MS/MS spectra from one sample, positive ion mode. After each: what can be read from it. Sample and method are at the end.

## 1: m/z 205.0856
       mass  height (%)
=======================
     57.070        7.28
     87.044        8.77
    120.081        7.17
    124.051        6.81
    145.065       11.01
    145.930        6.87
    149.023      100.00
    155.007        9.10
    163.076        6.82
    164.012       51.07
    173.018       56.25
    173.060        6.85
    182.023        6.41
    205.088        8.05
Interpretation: The ion is C12H13O3+. (p = 0.97). tR 501 s.
Possible structures (probability): Monobutyl phthalate, CCCCOC(=O)c1ccccc1C(=O)O as [M+H-H2O]+ 0.22; 7-methoxy-2-prop-2-enyl-1-benzofuran-3-one, C=CCC1Oc2c(OC)cccc2C1=O as [M+H]+ 0.10; Diethyl phthalate, CCOC(=O)c1ccccc1C(=O)OCC as [M+H-H2O]+ 0.07; other 0.61
Assigned peaks: 205.088: C12H13O3+ (precursor); 173.060: C11H9O2+ loss of CH4O; 163.076: C10H11O2+ loss of C2H2O; 149.023: C8H5O3+ loss of C4H8; 145.065: C10H9O+ loss of C2H4O2; 87.044: C4H7O2+; 57.070: C4H9+

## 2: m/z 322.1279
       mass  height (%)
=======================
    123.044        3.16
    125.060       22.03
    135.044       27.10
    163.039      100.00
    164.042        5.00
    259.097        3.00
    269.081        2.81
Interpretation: The ion is C16H20NO6+. (p = 1.00). tR 502 s.
Assigned peaks: 163.039: C9H7O3+; 135.044: C8H7O2+; 125.060: C7H9O2+

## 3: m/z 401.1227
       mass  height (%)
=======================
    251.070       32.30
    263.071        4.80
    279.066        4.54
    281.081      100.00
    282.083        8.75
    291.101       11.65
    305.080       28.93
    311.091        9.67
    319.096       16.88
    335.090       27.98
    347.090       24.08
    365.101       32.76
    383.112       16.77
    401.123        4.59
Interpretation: Likely formula C21H20O8 ([M+H]+, ion C21H21O8+). (p = 0.99). tR 503 s.
Assigned peaks: 401.123: C21H21O8+ (precursor); 383.112: C21H19O7+ loss of H2O; 365.101: C21H17O6+ loss of 2 H2O; 347.090: C21H15O5+ loss of 3 H2O; 335.090: C20H15O5+ loss of CH6O3; 319.096: C20H15O4+ loss of CH6O4; 311.091: C18H15O5+ loss of C3H6O3; 305.080: C19H13O4+ loss of C2H8O4; 291.101: C19H15O3+; 281.081: C17H13O4+; 279.066: C17H11O4+; 263.071: C17H11O3+; 251.070: C16H11O3+

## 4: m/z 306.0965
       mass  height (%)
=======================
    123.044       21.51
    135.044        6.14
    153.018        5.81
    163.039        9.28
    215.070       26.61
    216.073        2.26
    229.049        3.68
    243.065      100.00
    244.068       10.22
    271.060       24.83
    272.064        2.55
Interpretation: Likely formula C15H12O6 ([M+NH4]+, ion C15H16NO6+). (p = 0.99). tR 504 s.
Assigned peaks: 271.060: C15H11O5+ loss of H2O + NH3; 243.065: C14H11O4+ loss of CH5NO2; 215.070: C13H11O3+ loss of C2H5NO3; 163.039: C9H7O3+; 153.018: C7H5O4+; 135.044: C8H7O2+; 123.044: C7H7O2+

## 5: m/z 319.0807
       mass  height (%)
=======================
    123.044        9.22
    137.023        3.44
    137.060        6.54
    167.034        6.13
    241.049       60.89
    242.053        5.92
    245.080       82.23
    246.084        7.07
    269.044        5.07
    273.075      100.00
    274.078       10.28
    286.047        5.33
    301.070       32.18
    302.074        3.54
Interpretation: Likely formula C16H14O7 ([M+H]+, ion C16H15O7+). (p = 0.99). tR 505 s.
Assigned peaks: 301.070: C16H13O6+ loss of H2O; 273.075: C15H13O5+ loss of CH2O2; 269.044: C15H9O5+ loss of CH6O2; 245.080: C14H13O4+ loss of C2H2O3; 241.049: C14H9O4+ loss of C2H6O3; 167.034: C8H7O4+; 137.060: C8H9O2+; 123.044: C7H7O2+

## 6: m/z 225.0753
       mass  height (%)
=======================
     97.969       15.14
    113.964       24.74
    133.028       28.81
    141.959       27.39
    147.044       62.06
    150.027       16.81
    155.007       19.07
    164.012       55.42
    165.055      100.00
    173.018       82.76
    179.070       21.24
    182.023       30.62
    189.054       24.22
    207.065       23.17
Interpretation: The ion is C11H13O5+. (p = 0.96). tR 506 s.
Possible structures for C11H12O5 [M+H]+ (probability): 5-[(2,4,5-trihydroxyphenyl)methyl]oxolan-2-one, O=C1CCC(Cc2cc(O)c(O)cc2O)O1 0.05; O=C1CCC(Cc2cc(O)c(O)c(O)c2)O1 0.05; other 0.90
Assigned peaks: 207.065: C11H11O4+ loss of H2O; 189.054: C11H9O3+ loss of 2 H2O; 179.070: C10H11O3+ loss of CH2O2; 165.055: C9H9O3+ loss of C2H4O2; 147.044: C9H7O2+ loss of C2H6O3; 133.028: C8H5O2+ loss of C3H8O3

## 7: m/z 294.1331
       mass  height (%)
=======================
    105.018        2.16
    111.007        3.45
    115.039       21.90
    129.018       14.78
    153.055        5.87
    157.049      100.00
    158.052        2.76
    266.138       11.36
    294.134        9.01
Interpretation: The ion is C15H20NO5+. (p = 0.97). tR 507 s.
Assigned peaks: 294.134: C15H20NO5+ (precursor); 266.138: C14H20NO4+ loss of CO; 157.049: C7H9O4+; 153.055: C8H9O3+; 129.018: C5H5O4+; 115.039: C5H7O3+

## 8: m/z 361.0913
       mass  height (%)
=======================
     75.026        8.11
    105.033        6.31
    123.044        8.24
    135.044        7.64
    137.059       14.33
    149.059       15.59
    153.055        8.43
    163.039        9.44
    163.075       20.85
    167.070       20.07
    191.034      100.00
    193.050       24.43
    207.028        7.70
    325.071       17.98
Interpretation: Likely formula C18H16O8 ([M+H]+, ion C18H17O8+). (p = 0.87). tR 507 s.
Assigned peaks: 325.071: C18H13O6+ loss of 2 H2O; 207.028: C10H7O5+; 193.050: C10H9O4+; 191.034: C10H7O4+; 167.070: C9H11O3+; 163.075: C10H11O2+; 163.039: C9H7O3+; 153.055: C8H9O3+; 149.059: C9H9O2+; 137.059: C8H9O2+; 135.044: C8H7O2+; 123.044: C7H7O2+; 105.033: C7H5O+

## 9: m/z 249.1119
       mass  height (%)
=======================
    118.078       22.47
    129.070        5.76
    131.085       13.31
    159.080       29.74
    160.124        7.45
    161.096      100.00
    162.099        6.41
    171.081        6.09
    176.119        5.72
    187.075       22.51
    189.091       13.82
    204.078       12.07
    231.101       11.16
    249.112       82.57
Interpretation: The ion is C14H17O4+. (p = 0.99). tR 508 s.
Assigned peaks: 249.112: C14H17O4+ (precursor); 231.101: C14H15O3+ loss of H2O; 204.078: C12H12O3+•; 189.091: C12H13O2+ loss of C2H4O2; 187.075: C12H11O2+ loss of C2H6O2; 171.081: C12H11O+ loss of C2H6O3; 161.096: C11H13O+ loss of C3H4O3; 159.080: C11H11O+ loss of C3H6O3; 131.085: C10H11+; 129.070: C10H9+; 118.078: C9H10+•

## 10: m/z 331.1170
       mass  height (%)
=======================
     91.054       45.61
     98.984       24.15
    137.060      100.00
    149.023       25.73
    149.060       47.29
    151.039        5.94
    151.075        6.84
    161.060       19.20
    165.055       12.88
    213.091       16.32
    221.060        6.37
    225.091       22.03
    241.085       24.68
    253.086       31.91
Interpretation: Likely formula C18H18O6 ([M+H]+, ion C18H19O6+). (p = 0.88). tR 512 s.
Assigned peaks: 253.086: C16H13O3+ loss of C2H6O3; 241.085: C15H13O3+ loss of C3H6O3; 225.091: C15H13O2+; 221.060: C15H9O2+; 213.091: C14H13O2+; 165.055: C9H9O3+; 161.060: C10H9O2+; 151.075: C9H11O2+; 151.039: C8H7O3+; 149.060: C9H9O2+; 149.023: C8H5O3+; 137.060: C8H9O2+; 91.054: C7H7+

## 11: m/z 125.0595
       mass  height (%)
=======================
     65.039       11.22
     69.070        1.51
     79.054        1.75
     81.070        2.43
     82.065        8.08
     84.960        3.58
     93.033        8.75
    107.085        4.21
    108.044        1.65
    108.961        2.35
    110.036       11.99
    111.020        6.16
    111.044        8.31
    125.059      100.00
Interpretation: The ion is C7H9O2+. Possibly formed in the source. (p = 1.00). tR 513 s.
Assigned peaks: 125.059: C7H9O2+ (precursor); 111.044: C6H7O2+ loss of CH2; 110.036: C6H6O2+•; 93.033: C6H5O+ loss of CH4O; 81.070: C6H9+ loss of CO2; 79.054: C6H7+ loss of CH2O2; 69.070: C5H9+ loss of C2O2; 65.039: C5H5+ loss of C2H4O2

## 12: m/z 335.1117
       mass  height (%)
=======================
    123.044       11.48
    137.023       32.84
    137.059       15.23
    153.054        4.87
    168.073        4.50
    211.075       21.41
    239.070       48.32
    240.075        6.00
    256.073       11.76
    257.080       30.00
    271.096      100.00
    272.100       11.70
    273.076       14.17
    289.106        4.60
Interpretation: Likely formula C17H18O7 ([M+H]+, ion C17H19O7+). (p = 0.90). tR 513 s.
Assigned peaks: 273.076: C15H13O5+ loss of C2H6O2; 271.096: C16H15O4+ loss of CH2O2 + H2O; 257.080: C15H13O4+ loss of C2H6O3; 256.073: C15H12O4+•; 239.070: C15H11O3+ loss of C2H8O4; 211.075: C14H11O2+; 153.054: C8H9O3+; 137.059: C8H9O2+; 137.023: C7H5O3+; 123.044: C7H7O2+

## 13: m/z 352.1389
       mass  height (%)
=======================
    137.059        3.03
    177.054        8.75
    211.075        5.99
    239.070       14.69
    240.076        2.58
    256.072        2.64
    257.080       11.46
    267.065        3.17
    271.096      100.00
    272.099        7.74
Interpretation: Best ion formula, uncertain: C17H22NO7+. (p = 0.82). tR 513 s.
Assigned peaks: 271.096: C16H15O4+ loss of CH7NO3; 257.080: C15H13O4+ loss of C2H9NO3; 239.070: C15H11O3+; 211.075: C14H11O2+; 177.054: C10H9O3+

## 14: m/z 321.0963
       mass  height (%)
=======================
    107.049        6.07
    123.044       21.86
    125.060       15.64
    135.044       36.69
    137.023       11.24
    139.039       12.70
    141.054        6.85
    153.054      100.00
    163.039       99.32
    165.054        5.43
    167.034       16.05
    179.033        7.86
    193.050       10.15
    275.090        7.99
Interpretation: The ion is C16H17O7+. (p = 1.00). tR 515 s.
Assigned peaks: 275.090: C15H15O5+ loss of CH2O2; 193.050: C10H9O4+; 179.033: C9H7O4+; 167.034: C8H7O4+; 165.054: C9H9O3+; 163.039: C9H7O3+; 153.054: C8H9O3+; 141.054: C7H9O3+; 139.039: C7H7O3+; 137.023: C7H5O3+; 135.044: C8H7O2+; 125.060: C7H9O2+; 123.044: C7H7O2+; 107.049: C7H7O+

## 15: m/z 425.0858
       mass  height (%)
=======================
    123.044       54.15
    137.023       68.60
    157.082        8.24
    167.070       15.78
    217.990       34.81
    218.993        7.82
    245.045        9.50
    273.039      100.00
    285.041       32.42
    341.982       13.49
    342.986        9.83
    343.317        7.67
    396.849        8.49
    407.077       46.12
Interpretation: The ion is C22H17O9+. (p = 0.91). tR 515 s.
Possible structures for C22H16O9 [M+H]+ (probability): O=c1oc2cc(O)c3c(c2c2cc(O)c(O)cc12)OC(c1ccc(O)c(O)c1)C(O)C3 0.28; O=C1OC2C(c3ccc(O)c(O)c3)Oc3cc(O)ccc3C2c2c1cc(O)c(O)c2O 0.21; O=C1OC2C(c3cc(O)cc(O)c3)Oc3cc(O)ccc3C2c2c1cc(O)c(O)c2O (in silico) 0.03; other 0.48
Assigned peaks: 407.077: C22H15O8+ loss of H2O; 273.039: C14H9O6+; 245.045: C13H9O5+; 137.023: C7H5O3+; 123.044: C7H7O2+

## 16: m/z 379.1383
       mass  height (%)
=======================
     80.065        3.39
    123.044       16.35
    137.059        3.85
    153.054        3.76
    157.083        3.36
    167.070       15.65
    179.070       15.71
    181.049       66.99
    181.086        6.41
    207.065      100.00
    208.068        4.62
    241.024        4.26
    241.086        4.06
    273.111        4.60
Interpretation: Likely formula C19H22O8 ([M+H]+, ion C19H23O8+). (p = 0.93). tR 516 s.
Possible structures for C19H22O8 [M+H]+ (probability): COc1cc(C(=O)C(CO)c2cc(OC)c(O)c(OC)c2)cc(OC)c1O 0.18; COc1cc(C(=O)C(CO)Oc2c(OC)cccc2OC)cc(OC)c1O 0.07; other 0.75
Assigned peaks: 273.111: C16H17O4+; 241.086: C15H13O3+; 207.065: C11H11O4+; 181.086: C10H13O3+; 181.049: C9H9O4+; 179.070: C10H11O3+; 167.070: C9H11O3+; 123.044: C7H7O2+

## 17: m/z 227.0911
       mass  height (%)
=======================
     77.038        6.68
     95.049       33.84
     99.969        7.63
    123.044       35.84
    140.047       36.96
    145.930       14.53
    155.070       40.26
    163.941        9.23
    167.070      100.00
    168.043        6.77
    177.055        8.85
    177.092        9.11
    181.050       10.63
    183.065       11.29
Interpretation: Likely formula C11H14O5 ([M+H]+, ion C11H15O5+). (p = 0.97). tR 517 s.
Assigned peaks: 183.065: C9H11O4+ loss of C2H4O; 181.050: C9H9O4+ loss of C2H6O; 177.055: C10H9O3+ loss of CH6O2; 167.070: C9H11O3+ loss of C2H4O2; 155.070: C8H11O3+ loss of C3H4O2; 140.047: C7H8O3+•; 123.044: C7H7O2+; 95.049: C6H7O+; 77.038: C6H5+

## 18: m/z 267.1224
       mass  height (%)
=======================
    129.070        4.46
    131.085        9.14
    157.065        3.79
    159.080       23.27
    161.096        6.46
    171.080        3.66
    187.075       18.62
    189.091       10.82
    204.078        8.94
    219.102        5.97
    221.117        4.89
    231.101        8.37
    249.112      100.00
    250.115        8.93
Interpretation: Likely formula C14H18O5 ([M+H]+, ion C14H19O5+). (p = 0.94). tR 517 s.
Assigned peaks: 249.112: C14H17O4+ loss of H2O; 231.101: C14H15O3+ loss of 2 H2O; 221.117: C13H17O3+ loss of CH2O2; 219.102: C13H15O3+ loss of CH4O2; 189.091: C12H13O2+ loss of C2H6O3; 187.075: C12H11O2+ loss of C2H8O3; 161.096: C11H13O+; 159.080: C11H11O+; 131.085: C10H11+; 129.070: C10H9+

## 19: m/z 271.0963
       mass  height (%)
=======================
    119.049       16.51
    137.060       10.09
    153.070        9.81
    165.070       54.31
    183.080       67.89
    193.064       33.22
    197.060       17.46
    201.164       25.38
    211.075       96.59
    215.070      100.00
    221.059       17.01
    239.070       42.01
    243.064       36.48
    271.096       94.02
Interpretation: Likely formula C16H14O4 ([M+H]+, ion C16H15O4+). (p = 0.73). tR 518 s.
Possible structures for C16H14O4 [M+H]+ (probability): COc1cc(C=Cc2ccc(O)c(C=O)c2)ccc1O 0.33; COc1cc(C=Cc2ccc(O)cc2)cc(C=O)c1O (in silico) 0.03; other 0.64
Assigned peaks: 271.096: C16H15O4+ (precursor); 243.064: C14H11O4+ loss of C2H4; 239.070: C15H11O3+ loss of CH4O; 221.059: C15H9O2+ loss of CH6O2; 215.070: C13H11O3+ loss of C3H4O; 211.075: C14H11O2+ loss of C2H4O2; 197.060: C13H9O2+ loss of C3H6O2; 193.064: C14H9O+ loss of C2H6O3; 183.080: C13H11O+ loss of C3H4O3; 165.070: C13H9+; 153.070: C12H9+; 137.060: C8H9O2+; 119.049: C8H7O+

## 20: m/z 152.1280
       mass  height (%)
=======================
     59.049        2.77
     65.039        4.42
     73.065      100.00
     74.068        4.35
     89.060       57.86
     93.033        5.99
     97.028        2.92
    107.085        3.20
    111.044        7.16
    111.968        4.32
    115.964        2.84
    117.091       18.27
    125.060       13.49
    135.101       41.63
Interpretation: Likely formula C6H14O3 ([M+NH4]+, ion C6H18NO3+). Class: Organooxygen compounds. (p = 0.99). tR 519 s.
Possible structures for C6H14O3 [M+NH4]+ (probability): 2-(2-Ethoxyethoxy)ethanol, CCOCCOCCO 0.63; other 0.37
Assigned peaks: 135.101: C6H15O3+ loss of NH3; 117.091: C6H13O2+ loss of H2O + NH3; 89.060: C4H9O2+ loss of C2H9NO; 73.065: C4H9O+ loss of C2H9NO2; 65.039: C5H5+ loss of CH13NO3

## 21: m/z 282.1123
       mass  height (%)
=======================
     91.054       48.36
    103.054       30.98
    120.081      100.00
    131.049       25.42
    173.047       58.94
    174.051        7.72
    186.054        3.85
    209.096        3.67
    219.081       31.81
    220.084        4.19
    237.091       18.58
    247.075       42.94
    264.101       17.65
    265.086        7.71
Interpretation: The ion is C17H16NO3+. (p = 0.99). tR 519 s.
Assigned peaks: 265.086: C17H13O3+ loss of NH3; 264.101: C17H14NO2+ loss of H2O; 247.075: C17H11O2+ loss of H2O + NH3; 237.091: C16H13O2+ loss of CH3NO; 173.047: C10H7NO2+•; 131.049: C9H7O+; 120.081: C8H10N+; 103.054: C8H7+; 91.054: C7H7+

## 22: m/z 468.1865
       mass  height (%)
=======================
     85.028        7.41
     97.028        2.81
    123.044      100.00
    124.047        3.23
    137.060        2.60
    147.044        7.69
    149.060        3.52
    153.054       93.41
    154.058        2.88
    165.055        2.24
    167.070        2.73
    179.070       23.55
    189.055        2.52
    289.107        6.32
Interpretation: Likely formula C22H26O10 ([M+NH4]+, ion C22H30NO10+). (p = 0.98). tR 520 s.
Assigned peaks: 289.107: C16H17O5+; 179.070: C10H11O3+; 153.054: C8H9O3+; 147.044: C9H7O2+; 123.044: C7H7O2+; 85.028: C4H5O2+

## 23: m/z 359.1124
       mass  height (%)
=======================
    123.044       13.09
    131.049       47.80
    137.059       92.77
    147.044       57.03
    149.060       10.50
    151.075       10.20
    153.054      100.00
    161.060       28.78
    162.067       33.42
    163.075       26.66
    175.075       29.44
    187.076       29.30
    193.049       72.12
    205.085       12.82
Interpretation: The ion is C19H19O7+. (p = 0.96). tR 521 s.
Assigned peaks: 205.085: C12H13O3+; 193.049: C10H9O4+; 187.076: C12H11O2+; 175.075: C11H11O2+; 163.075: C10H11O2+; 162.067: C10H10O2+•; 161.060: C10H9O2+; 153.054: C8H9O3+; 151.075: C9H11O2+; 149.060: C9H9O2+; 147.044: C9H7O2+; 137.059: C8H9O2+; 131.049: C9H7O+; 123.044: C7H7O2+

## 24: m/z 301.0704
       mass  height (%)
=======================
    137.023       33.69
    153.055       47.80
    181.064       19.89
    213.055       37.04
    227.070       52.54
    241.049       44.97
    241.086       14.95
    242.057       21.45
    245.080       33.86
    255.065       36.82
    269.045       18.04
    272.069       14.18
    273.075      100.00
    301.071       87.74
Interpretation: The ion is C16H13O6+. (p = 1.00). tR 521 s.
Assigned peaks: 301.071: C16H13O6+ (precursor); 273.075: C15H13O5+ loss of CO; 272.069: C15H12O5+•; 269.045: C15H9O5+ loss of CH4O; 255.065: C15H11O4+ loss of CH2O2; 245.080: C14H13O4+ loss of C2O2; 242.057: C14H10O4+•; 241.049: C14H9O4+ loss of C2H4O2; 227.070: C14H11O3+ loss of C2H2O3; 213.055: C13H9O3+ loss of C3H4O3; 181.064: C13H9O+; 153.055: C8H9O3+; 137.023: C7H5O3+

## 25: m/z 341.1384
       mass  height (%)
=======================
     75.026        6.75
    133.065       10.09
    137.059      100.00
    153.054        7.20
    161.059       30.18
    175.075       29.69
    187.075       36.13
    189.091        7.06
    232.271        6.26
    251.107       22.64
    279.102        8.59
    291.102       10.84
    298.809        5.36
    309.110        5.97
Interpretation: The ion is C20H21O5+. (p = 1.00). tR 521 s.
Assigned peaks: 291.102: C19H15O3+ loss of CH6O2; 279.102: C18H15O3+ loss of C2H6O2; 251.107: C17H15O2+ loss of C3H6O3; 189.091: C12H13O2+; 187.075: C12H11O2+; 175.075: C11H11O2+; 161.059: C10H9O2+; 153.054: C8H9O3+; 137.059: C8H9O2+; 133.065: C9H9O+

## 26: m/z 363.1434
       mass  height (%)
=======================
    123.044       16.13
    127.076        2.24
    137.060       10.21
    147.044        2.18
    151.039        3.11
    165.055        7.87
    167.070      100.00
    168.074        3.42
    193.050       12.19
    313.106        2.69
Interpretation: The ion is C19H23O7+. (p = 1.00). tR 521 s.
Assigned peaks: 193.050: C10H9O4+; 167.070: C9H11O3+; 165.055: C9H9O3+; 137.060: C8H9O2+; 123.044: C7H7O2+

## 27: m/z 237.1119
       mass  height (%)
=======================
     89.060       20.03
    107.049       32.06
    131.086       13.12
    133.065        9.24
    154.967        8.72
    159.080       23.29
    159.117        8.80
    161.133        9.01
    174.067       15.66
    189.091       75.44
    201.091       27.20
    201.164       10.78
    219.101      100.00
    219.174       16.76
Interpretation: Likely formula C13H16O4 ([M+H]+, ion C13H17O4+). (p = 0.96). tR 524 s.
Possible structures for C13H16O4 [M+H]+ (probability): COc1cc(C2OCC3COCC32)ccc1O 0.34; COc1cc(C23COCC2COC3)ccc1O 0.14; other 0.52
Assigned peaks: 219.101: C13H15O3+ loss of H2O; 201.091: C13H13O2+ loss of 2 H2O; 189.091: C12H13O2+ loss of CH4O2; 174.067: C11H10O2+•; 159.117: C12H15+ loss of CH2O4; 159.080: C11H11O+ loss of C2H6O3; 133.065: C9H9O+; 131.086: C10H11+; 107.049: C7H7O+; 89.060: C4H9O2+

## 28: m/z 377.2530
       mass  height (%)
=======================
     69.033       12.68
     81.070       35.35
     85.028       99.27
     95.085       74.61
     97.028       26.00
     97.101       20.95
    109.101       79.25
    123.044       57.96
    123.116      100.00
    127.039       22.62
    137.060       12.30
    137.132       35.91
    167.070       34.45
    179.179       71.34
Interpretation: Likely formula C19H36O7 ([M+H]+, ion C19H37O7+). (p = 0.96). tR 525 s.
Assigned peaks: 179.179: C13H23+; 167.070: C9H11O3+; 137.132: C10H17+; 137.060: C8H9O2+; 127.039: C6H7O3+; 123.116: C9H15+; 123.044: C7H7O2+; 109.101: C8H13+; 97.101: C7H13+; 97.028: C5H5O2+; 95.085: C7H11+; 85.028: C4H5O2+; 81.070: C6H9+; 69.033: C4H5O+

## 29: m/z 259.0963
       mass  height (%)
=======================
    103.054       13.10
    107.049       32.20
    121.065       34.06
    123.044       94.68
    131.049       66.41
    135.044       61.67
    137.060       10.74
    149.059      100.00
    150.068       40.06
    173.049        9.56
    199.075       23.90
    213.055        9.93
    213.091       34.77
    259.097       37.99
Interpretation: Likely formula C15H14O4 ([M+H]+, ion C15H15O4+). (p = 0.92). tR 526 s.
Assigned peaks: 259.097: C15H15O4+ (precursor); 213.091: C14H13O2+ loss of CH2O2; 213.055: C13H9O3+ loss of C2H6O; 199.075: C13H11O2+ loss of C2H4O2; 150.068: C9H10O2+•; 149.059: C9H9O2+; 137.060: C8H9O2+; 135.044: C8H7O2+; 131.049: C9H7O+; 123.044: C7H7O2+; 121.065: C8H9O+; 107.049: C7H7O+; 103.054: C8H7+

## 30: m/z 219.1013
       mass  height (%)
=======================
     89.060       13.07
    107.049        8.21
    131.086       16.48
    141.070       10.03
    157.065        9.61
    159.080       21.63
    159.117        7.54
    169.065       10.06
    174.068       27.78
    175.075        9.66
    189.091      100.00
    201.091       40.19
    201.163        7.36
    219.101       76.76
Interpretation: The ion is C13H15O3+. (p = 1.00). tR 527 s.
Assigned peaks: 219.101: C13H15O3+ (precursor); 201.091: C13H13O2+ loss of H2O; 189.091: C12H13O2+ loss of CH2O; 175.075: C11H11O2+ loss of C2H4O; 174.068: C11H10O2+•; 169.065: C12H9O+ loss of CH6O2; 159.080: C11H11O+ loss of C2H4O2; 157.065: C11H9O+ loss of C2H6O2; 141.070: C11H9+ loss of C2H6O3; 131.086: C10H11+ loss of C3H4O3; 107.049: C7H7O+

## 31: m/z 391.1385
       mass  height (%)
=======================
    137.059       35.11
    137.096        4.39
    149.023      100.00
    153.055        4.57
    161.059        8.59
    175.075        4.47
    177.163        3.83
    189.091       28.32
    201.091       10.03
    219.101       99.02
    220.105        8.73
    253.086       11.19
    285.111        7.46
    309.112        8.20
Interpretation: Likely formula C20H22O8 ([M+H]+, ion C20H23O8+). (p = 0.83). tR 528 s.
Assigned peaks: 309.112: C19H17O4+ loss of CH6O4; 285.111: C17H17O4+; 253.086: C16H13O3+; 219.101: C13H15O3+; 201.091: C13H13O2+; 189.091: C12H13O2+; 175.075: C11H11O2+; 161.059: C10H9O2+; 153.055: C8H9O3+; 149.023: C8H5O3+; 137.096: C9H13O+; 137.059: C8H9O2+

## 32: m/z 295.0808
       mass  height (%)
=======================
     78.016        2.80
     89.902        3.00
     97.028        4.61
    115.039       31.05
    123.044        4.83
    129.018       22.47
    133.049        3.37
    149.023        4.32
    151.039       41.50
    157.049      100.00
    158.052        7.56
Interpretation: Best ion formula, uncertain: C14H15O7+. (p = 0.89). tR 528 s.
Assigned peaks: 157.049: C7H9O4+; 151.039: C8H7O3+; 149.023: C8H5O3+; 129.018: C5H5O4+; 123.044: C7H7O2+; 115.039: C5H7O3+; 97.028: C5H5O2+

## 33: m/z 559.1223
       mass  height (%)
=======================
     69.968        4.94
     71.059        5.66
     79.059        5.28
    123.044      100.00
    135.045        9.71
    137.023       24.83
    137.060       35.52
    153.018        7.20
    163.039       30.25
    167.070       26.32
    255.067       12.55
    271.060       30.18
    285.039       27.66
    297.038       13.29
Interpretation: The ion is C30H23O11+. (p = 0.92). tR 528 s.
Possible structures for C30H22O11 [M+H]+ (probability): O=C1CC(c2ccc(O)c(O)c2)Oc2c1c(O)cc(O)c2C1C(=O)c2c(O)cc(O)cc2OC1c1ccc(O)cc1 0.17; OC1=Cc2c(O)cc3c(c2OC1c1ccc(O)c(O)c1)C1(CO3)c2c(O)cc(O)cc2OC1c1ccc(O)c(O)c1 0.04; other 0.79
Assigned peaks: 285.039: C15H9O6+; 271.060: C15H11O5+; 167.070: C9H11O3+; 163.039: C9H7O3+; 153.018: C7H5O4+; 137.060: C8H9O2+; 137.023: C7H5O3+; 135.045: C8H7O2+; 123.044: C7H7O2+

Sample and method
Organisms in the study include: Bacteria, Fungi
Mass spectrometer: Q Exactive Plus
Preparation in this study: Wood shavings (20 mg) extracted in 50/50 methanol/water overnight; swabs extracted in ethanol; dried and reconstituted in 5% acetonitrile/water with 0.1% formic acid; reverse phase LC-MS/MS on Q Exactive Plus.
Run details: material: wood shavings extract; method: reverse phase LC-MS/MS, Q Exactive Plus; extract: 50% methanol soak
Project: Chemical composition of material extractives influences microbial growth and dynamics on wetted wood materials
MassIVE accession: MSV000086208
